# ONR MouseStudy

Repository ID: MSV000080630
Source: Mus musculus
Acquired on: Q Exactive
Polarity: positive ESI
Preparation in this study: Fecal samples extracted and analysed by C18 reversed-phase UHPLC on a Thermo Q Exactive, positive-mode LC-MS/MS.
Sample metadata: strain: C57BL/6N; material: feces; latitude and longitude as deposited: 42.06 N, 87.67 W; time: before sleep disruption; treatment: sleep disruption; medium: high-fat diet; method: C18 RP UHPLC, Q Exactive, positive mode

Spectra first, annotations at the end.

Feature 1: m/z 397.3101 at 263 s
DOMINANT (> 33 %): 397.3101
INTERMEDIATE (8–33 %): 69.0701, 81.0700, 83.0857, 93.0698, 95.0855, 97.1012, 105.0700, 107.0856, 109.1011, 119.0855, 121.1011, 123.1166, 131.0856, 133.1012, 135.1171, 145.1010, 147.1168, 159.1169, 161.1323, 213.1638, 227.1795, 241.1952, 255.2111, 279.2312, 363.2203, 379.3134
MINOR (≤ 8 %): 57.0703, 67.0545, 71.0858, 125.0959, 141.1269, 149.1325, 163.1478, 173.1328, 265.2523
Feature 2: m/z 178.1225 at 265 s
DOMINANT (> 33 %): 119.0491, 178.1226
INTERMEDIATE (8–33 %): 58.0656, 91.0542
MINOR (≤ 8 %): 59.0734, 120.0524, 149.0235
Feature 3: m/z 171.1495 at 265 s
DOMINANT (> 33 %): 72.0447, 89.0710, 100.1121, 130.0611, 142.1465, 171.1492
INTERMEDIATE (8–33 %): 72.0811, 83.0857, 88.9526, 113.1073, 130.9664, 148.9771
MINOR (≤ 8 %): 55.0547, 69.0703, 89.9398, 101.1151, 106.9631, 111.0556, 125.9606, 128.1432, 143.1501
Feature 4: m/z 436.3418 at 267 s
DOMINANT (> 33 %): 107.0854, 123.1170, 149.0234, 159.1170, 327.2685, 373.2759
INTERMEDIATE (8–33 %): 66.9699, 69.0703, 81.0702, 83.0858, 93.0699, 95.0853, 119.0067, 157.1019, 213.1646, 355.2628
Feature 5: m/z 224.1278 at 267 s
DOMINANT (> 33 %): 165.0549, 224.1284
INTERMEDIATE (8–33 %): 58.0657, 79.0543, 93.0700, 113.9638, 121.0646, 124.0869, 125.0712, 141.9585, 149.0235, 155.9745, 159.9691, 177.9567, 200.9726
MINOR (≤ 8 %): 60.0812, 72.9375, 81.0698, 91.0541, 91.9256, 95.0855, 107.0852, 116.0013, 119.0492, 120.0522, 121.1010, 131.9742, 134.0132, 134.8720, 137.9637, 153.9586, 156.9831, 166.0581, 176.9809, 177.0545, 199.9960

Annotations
1 (397.3101): Ion formula C27H41O2+; adduct and structure open. Likely class: Steroids and steroid derivatives.
Candidates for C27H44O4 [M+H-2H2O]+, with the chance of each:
3beta,7alpha-Dihydroxy-5-cholestenoate, CC(CCCC(C)C1CCC2C3C(O)C=C4CC(O)CCC4(C)C3CCC12C)C(=O)O, p=0.14
none of these, p=0.86
2 (178.1225): Ion formula C11H16NO+; adduct and structure open. Likely class: Benzene and substituted derivatives.
Candidates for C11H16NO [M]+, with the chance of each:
(3-formylphenyl)methyl-trimethylazanium, C[N+](C)(C)Cc1cccc(C=O)c1, p=0.34
(2-formylphenyl)methyl-trimethylazanium, C[N+](C)(C)Cc1ccccc1C=O, p=0.27
trimethyl(phenacyl)azanium, C[N+](C)(C)CC(=O)c1ccccc1, p=0.16
(4-formylphenyl)methyl-trimethylazanium, C[N+](C)(C)Cc1ccc(C=O)cc1, p=0.04
none of these, p=0.19
3 (171.1495): Likely formula C9H18N2O ([M+H]+, ion C9H19N2O+).
4 (436.3418): Ion formula C26H46NO4+; adduct and structure open.
5 (224.1278): Ion formula C12H18NO3+; adduct and structure open.
